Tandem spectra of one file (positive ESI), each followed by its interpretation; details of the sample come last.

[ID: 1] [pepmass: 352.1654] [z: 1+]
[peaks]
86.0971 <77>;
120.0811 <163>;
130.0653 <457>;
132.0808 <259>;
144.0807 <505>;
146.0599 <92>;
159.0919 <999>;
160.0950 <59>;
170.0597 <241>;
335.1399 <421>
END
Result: Neutral formula C20H21N3O3 ([M+H]+); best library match Trp-Phe, SMILES NC(Cc1c[nH]c2ccccc12)C(=O)NC(Cc1ccccc1)C(=O)O. Compound class: Organic acids and derivatives > Carboxylic acids and derivatives. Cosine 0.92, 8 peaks. It comes off at 3.2 min.

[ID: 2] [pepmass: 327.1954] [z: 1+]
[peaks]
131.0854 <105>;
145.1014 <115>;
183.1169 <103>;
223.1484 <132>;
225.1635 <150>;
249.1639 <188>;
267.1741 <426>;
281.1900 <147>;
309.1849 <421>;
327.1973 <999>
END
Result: The ion is C21H27O3+. It comes off at 3.2 min.

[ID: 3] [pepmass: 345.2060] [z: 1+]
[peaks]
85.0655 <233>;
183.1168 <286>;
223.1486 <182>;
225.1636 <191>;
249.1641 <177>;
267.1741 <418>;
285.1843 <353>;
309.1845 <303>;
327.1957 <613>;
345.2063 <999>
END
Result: The ion is C21H29O4+. It comes off at 3.2 min.
Structure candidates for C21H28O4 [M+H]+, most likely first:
  CC(=O)C1CCC2C3CCC45OC4C(=O)CCC5(C)C3C(=O)CC12C 14%
  CC(=O)C1CCC2C3C(=O)CC4CC(=O)CCC4(C)C3C(=O)CC12C 4%
  something else 82%

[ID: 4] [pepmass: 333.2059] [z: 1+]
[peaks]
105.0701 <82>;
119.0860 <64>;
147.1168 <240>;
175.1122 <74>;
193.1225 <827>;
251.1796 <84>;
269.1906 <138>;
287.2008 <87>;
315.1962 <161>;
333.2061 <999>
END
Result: The ion is C20H29O4+. It comes off at 3.2 min.

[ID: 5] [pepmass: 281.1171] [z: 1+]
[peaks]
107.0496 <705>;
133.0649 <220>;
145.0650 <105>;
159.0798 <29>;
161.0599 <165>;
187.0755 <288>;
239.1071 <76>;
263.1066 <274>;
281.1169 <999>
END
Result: The ion is C18H17O3+. It comes off at 3.3 min.

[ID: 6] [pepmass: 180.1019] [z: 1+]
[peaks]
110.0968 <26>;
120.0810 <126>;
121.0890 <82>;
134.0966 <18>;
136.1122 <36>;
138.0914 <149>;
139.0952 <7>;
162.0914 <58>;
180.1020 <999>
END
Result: The ion is C10H14NO2+. It comes off at 3.3 min.

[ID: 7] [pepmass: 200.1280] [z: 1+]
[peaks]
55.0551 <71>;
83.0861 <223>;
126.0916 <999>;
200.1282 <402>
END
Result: Likely formula C10H17NO3 ([M+H]+, ion C10H18NO3+). It comes off at 3.3 min.

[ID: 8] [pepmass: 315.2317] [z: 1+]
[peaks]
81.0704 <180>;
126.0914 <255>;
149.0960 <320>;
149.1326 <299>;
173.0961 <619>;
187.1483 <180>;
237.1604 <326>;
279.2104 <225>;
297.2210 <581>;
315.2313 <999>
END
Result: The ion is C21H31O2+. It comes off at 3.3 min.

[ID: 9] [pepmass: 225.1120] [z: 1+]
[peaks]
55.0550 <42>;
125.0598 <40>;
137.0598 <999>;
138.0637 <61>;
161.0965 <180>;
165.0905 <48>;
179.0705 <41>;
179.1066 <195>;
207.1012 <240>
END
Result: Likely formula C12H16O4 ([M+H]+, ion C12H17O4+). It comes off at 3.3 min.

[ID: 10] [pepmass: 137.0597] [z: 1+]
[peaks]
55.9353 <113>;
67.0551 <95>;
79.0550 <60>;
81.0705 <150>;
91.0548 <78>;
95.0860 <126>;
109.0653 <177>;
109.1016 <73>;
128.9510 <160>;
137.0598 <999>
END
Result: The ion is C8H9O2+. It comes off at 3.3 min.

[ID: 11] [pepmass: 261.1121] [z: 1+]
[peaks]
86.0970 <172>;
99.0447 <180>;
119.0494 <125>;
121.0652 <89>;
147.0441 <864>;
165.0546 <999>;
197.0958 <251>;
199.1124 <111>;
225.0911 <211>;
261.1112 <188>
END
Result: The ion is best explained as C15H17O4+. It comes off at 3.3 min.

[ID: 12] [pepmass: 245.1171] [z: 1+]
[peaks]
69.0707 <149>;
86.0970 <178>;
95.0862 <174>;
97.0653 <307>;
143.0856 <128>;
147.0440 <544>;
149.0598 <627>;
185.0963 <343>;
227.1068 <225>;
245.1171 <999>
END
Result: Formula only (level 4): ion C15H17O3+; adduct uncertain. It comes off at 3.4 min.

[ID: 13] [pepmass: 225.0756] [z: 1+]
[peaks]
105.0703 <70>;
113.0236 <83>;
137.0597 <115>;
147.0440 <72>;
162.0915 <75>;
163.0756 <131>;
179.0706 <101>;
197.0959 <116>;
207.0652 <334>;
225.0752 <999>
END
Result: Likely formula C11H12O5 ([M+H]+, ion C11H13O5+). It comes off at 3.4 min.
Structure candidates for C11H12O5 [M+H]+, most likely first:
  Multiforisin A, CC=Cc1oc(=O)c(CO)c(OC)c1C=O 27%
  Erinaceolactone F, COc1cc2c(c(O)c1CCO)COC2=O 13%
  something else 60%

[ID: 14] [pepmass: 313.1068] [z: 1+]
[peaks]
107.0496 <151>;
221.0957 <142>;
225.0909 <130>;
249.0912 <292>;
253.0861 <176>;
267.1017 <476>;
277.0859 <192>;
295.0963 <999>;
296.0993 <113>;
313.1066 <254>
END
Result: Likely formula C18H16O5 ([M+H]+, ion C18H17O5+). It comes off at 3.4 min.

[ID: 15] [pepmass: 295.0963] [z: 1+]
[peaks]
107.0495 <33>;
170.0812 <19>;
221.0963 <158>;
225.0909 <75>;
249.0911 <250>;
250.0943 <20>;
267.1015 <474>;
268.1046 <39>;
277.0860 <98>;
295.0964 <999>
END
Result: The ion is C18H15O4+. It comes off at 3.4 min.

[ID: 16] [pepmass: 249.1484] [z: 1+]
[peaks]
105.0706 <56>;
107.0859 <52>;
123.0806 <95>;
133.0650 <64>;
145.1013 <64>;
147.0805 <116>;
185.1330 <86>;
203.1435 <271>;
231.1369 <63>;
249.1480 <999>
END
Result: The ion is C15H21O3+. Likely class: Prenol lipids. It comes off at 3.4 min.

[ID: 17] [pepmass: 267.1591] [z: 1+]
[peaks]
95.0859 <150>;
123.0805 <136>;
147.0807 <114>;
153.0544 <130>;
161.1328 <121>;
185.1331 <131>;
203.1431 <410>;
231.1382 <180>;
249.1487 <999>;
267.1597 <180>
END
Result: The ion is C15H23O4+. It comes off at 3.4 min.

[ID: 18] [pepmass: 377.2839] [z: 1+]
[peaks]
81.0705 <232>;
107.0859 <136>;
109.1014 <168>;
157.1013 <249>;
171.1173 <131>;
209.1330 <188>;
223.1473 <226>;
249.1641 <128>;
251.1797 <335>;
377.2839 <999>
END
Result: Level 4: C27H37O+. It comes off at 3.4 min.

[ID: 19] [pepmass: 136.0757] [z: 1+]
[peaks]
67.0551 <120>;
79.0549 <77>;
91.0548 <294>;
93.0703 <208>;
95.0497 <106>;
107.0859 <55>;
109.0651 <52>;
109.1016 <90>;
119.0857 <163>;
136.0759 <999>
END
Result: The ion is C8H10NO+. It comes off at 3.4 min.

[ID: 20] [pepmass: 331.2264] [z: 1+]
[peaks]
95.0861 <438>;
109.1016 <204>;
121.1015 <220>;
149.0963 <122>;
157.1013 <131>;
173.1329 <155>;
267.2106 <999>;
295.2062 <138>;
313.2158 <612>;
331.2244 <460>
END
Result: Likely formula C21H30O3 ([M+H]+, ion C21H31O3+). It comes off at 3.4 min.

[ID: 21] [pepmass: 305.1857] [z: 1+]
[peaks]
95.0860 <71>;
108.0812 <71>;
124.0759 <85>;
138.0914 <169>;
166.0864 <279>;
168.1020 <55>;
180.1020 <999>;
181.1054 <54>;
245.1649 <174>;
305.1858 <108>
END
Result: The ion is C17H25N2O3+. It comes off at 3.4 min.

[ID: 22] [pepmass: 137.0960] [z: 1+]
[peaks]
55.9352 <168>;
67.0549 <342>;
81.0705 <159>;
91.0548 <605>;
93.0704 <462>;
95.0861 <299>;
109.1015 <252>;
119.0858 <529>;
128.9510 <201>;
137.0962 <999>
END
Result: The ion is C9H13O+. It comes off at 3.4 min.

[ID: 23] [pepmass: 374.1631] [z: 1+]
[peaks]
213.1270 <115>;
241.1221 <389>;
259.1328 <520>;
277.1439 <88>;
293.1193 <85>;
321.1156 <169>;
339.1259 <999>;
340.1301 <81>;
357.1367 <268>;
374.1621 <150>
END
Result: Likely formula C17H24O6S ([M+NH4]+, ion C17H28NO6S+). It comes off at 3.5 min.

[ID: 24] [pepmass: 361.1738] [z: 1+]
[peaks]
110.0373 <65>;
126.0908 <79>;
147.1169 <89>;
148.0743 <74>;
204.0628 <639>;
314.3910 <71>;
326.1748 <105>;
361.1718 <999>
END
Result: Unassigned. It comes off at 3.5 min.

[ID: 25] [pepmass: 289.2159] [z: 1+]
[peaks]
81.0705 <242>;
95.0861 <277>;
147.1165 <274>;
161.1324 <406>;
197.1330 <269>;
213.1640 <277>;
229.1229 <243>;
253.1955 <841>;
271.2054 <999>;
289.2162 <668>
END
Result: The ion is C19H29O2+. It comes off at 3.5 min.
Structure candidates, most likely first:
  CC12CC(O)C3C(CCC4CC(O)CCC43C)C1CCC2=O as [M+H-H2O]+ 17%
  Dehydroepiandrosterone, CC12CCC3C(CC=C4CC(O)CCC43C)C1CCC2=O as [M+H]+ 13%
  CC12CC(=O)C3C(CCC4CCCCC43C)C1CCC2=O as [M+H]+ 8%
  CC12CCCC1C1CCC3CC(=O)CCC3(C)C1C(=O)C2 as [M+H]+ (in silico) 3%
  something else 59%

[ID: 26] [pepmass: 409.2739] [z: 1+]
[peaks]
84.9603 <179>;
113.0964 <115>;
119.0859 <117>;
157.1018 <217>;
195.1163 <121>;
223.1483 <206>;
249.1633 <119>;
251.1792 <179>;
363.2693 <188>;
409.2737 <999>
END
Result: Formula only (level 4): ion C27H37O3+; adduct uncertain. It comes off at 3.5 min.

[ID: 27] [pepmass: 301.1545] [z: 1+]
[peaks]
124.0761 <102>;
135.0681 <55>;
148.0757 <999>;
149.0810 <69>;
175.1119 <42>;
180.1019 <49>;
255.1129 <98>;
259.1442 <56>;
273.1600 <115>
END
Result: The ion is C17H21N2O3+. It comes off at 3.5 min.

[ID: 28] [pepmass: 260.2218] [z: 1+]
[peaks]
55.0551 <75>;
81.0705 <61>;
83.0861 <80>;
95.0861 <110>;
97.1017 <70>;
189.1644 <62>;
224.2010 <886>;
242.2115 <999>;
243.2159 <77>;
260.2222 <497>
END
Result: Likely formula C14H29NO3 ([M+H]+, ion C14H30NO3+). Likely class: Fatty Acyls. It comes off at 3.5 min.

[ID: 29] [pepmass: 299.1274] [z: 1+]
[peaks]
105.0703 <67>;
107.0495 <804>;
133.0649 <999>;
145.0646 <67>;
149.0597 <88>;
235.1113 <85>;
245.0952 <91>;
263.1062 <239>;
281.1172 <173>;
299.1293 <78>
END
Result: [M+H]+, C18H18O4, O=C1OCC(Cc2cccc(O)c2)C1Cc1cccc(O)c1, Enterolactone [level 2] Isomers are not excluded. (Lignans, neolignans and related compounds / Furanoid lignans). It comes off at 3.6 min.

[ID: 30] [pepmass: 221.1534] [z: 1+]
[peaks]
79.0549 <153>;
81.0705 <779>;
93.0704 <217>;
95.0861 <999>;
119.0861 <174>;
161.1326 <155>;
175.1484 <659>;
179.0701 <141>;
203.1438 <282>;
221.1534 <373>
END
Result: The ion is C14H21O2+. It comes off at 3.6 min.
Structure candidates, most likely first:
  1-oxacyclopentadeca-7,10,13-trien-2-one, O=C1CCCCC=CCC=CCC=CCO1 as [M+H]+ 6%
  1a,1b-dihomo-jasmonic acid, CCC=CCC1C(=O)CCC1CCCC(=O)O as [M+H-H2O]+ 6%
  C=C1CCC=C(C)CCC2CC(=O)OCC12 as [M+H]+ 3%
  something else 85%

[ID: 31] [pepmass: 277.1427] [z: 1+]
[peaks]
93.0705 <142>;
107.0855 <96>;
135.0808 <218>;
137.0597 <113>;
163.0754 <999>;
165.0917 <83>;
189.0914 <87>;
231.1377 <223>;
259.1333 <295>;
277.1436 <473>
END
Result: The ion is C16H21O4+. It comes off at 3.6 min.

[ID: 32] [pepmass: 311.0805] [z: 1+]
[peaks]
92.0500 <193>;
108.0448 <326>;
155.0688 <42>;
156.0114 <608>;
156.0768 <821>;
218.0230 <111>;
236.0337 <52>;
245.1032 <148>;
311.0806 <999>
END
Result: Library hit: Sulfadimethoxine; C12H14N4O4S; [M+H]+; COc1cc(NS(=O)(=O)c2ccc(N)cc2)nc(OC)n1. The isomer Sulfadoxine (COc1ncnc(NS(=O)(=O)c2ccc(N)cc2)c1OC) fits about as well. (Benzenoids > Benzene and substituted derivatives). It comes off at 3.6 min.

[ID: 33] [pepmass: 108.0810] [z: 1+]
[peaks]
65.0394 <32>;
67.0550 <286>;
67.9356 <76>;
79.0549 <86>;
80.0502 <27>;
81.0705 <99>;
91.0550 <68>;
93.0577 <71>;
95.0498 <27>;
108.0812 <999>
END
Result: The ion is C7H10N+. It comes off at 3.7 min.

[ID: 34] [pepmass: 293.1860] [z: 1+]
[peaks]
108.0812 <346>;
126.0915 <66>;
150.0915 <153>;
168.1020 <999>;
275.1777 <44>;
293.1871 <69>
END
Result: The ion is C16H25N2O3+. It comes off at 3.7 min.

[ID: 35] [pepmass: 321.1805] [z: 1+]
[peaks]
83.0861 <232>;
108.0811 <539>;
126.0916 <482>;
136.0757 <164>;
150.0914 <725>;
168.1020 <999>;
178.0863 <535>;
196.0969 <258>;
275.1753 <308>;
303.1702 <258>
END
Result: Likely formula C17H24N2O4 ([M+H]+, ion C17H25N2O4+). It comes off at 3.7 min.

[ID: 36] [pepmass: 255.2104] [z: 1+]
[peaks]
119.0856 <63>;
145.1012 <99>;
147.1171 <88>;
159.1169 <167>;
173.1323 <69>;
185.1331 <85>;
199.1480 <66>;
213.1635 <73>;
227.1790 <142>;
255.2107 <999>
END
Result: The ion is C19H27+. It comes off at 3.7 min.

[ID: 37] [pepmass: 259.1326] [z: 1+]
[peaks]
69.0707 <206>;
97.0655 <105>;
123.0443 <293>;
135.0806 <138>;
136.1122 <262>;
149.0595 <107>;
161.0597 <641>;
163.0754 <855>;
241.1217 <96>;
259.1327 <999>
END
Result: The ion is C16H19O3+. It comes off at 3.7 min.

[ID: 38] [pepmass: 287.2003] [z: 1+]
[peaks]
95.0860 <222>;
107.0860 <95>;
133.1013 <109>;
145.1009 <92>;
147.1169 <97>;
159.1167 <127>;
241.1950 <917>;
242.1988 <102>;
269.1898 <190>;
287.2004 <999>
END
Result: The ion is C19H27O2+. It comes off at 3.7 min.

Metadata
Sample origin: Rattus norvegicus
Mass spectrometer: Q Exactive
This injection: material: feces; method: C18 reverse phase, positive mode, Q Exactive; latitude and longitude as deposited: 42.06 N, 87.67 W; strain: Sprague Dawley; time: time point 4; extract: methanol-water methanol-water (1:1); sleep: ad libitum; treatment: prebiotic diet (GOS and polydextrose)
Project: ONR Primary - Stool and Plasma
Keywords: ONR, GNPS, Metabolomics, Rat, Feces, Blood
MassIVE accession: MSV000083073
